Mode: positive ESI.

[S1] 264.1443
# big peaks (> 33 %)
200.1281 [C10H18NO3+ loss of CH2O2 + H2O], 228.1233 [C11H18NO4+ loss of 2 H2O], 246.1338 [C11H20NO5+ loss of H2O]
# mid-size peaks (8–33 %)
86.0963 [C5H12N+ loss of C6H10O6], 131.0577, 182.1175 [C10H16NO2+ loss of CH6O4], 218.1389 [C10H20NO4+ loss of CH2O2]
# small peaks (≤ 8 %)
84.0447 [C4H6NO+ loss of C7H16O5], 85.0282 [C4H5O2+ loss of C7H17NO4], 86.9439, 88.0393 [C3H6NO2+ loss of C8H16O4], 97.0283 [C5H5O2+ loss of C6H17NO4], 98.0967 [C6H12N+ loss of C5H10O6], 101.0347, 101.8499, 132.1015 [C6H14NO2+ loss of C5H8O4], 133.0820, 146.0602, 210.1125 [C11H16NO3+ loss of 3 H2O], 228.1031, 235.9101, 250.0199
Interpretation: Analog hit: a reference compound | CC(C)CC(NC(C=O)C(O)C(O)C(O)CO)C(=O)O | [M+H]+ | delta -30.0106 | -CH2O. That gives C11H21NO6 ([M+H]+). The link is tentative. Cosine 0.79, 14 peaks. Retention 27 s.

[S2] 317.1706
# big peaks (> 33 %)
239.1395 [C12H19N2O3+ loss of C2H6O3], 263.1390 [C14H19N2O3+ loss of 3 H2O], 281.1493 [C14H21N2O4+ loss of 2 H2O], 299.1600 [C14H23N2O5+ loss of H2O], 317.1708 [precursor]
# mid-size peaks (8–33 %)
205.1341 [C12H17N2O+ loss of C2H8O5], 221.1285 [C12H17N2O2+ loss of C2H8O4], 223.1448 [C12H19N2O2+ loss of C2H6O4], 235.1443 [C13H19N2O2+ loss of CH6O4], 245.1280 [C14H17N2O2+ loss of H8O4], 251.1388 [C13H19N2O3+ loss of CH6O3], 269.1502 [C13H21N2O4+ loss of CH4O2]
# small peaks (≤ 8 %)
72.0815 [C4H10N+], 86.0966 [C5H12N+], 113.1177, 135.9807, 175.1191, 303.2500
Interpretation: Ion C14H25N2O6+, likely [M+H]+ of C14H24N2O6; structure open. Class: Diazines. Retention 30 s.
Candidates for C14H24N2O6 [M+H]+, with the chance of each: CC(c1cnc(C(C)C(O)C(O)CO)cn1)C(O)C(O)CO: 22% | CC(C(O)CO)C(O)c1cnc(C(O)C(C)C(O)CO)cn1: 9% | CC(CO)C(O)C(O)c1cnc(C(O)C(O)C(C)CO)cn1: 4% | CC(CO)C(O)C(O)c1cnc(C(O)C(C)C(O)CO)cn1: 4% | none of these: 61%

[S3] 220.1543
# big peaks (> 33 %)
90.0550 [C3H8NO2+ loss of C7H14O2], 202.1075, 202.1437 [C10H20NO3+ loss of H2O]
# mid-size peaks (8–33 %)
72.0446 [C3H6NO+ loss of C7H16O3], 85.0649 [C5H9O+ loss of C5H13NO3], 103.0754 [C5H11O2+ loss of C5H11NO2], 116.0343 [C4H6NO3+ loss of C6H16O], 124.0757 [C7H10NO+ loss of C3H12O3], 146.0812 [C6H12NO3+ loss of C4H10O], 184.0969, 220.1505
# small peaks (≤ 8 %)
57.0703, 67.0545, 69.0702 [C5H9+ loss of C5H13NO4], 86.0966, 88.1121, 95.0491 [C6H7O+ loss of C4H15NO3], 98.0237 [C4H4NO2+ loss of C6H18O2], 142.0862 [C7H12NO2+ loss of C3H10O2], 166.0864, 178.0430, 184.1324 [C10H18NO2+ loss of 2 H2O]
Interpretation: Ion C10H22NO4+, likely [M+H]+ of C10H21NO4; structure open. Retention 31 s.

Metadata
Source given for the study: environmental samples
Mass spectrometer: Q Exactive
Preparation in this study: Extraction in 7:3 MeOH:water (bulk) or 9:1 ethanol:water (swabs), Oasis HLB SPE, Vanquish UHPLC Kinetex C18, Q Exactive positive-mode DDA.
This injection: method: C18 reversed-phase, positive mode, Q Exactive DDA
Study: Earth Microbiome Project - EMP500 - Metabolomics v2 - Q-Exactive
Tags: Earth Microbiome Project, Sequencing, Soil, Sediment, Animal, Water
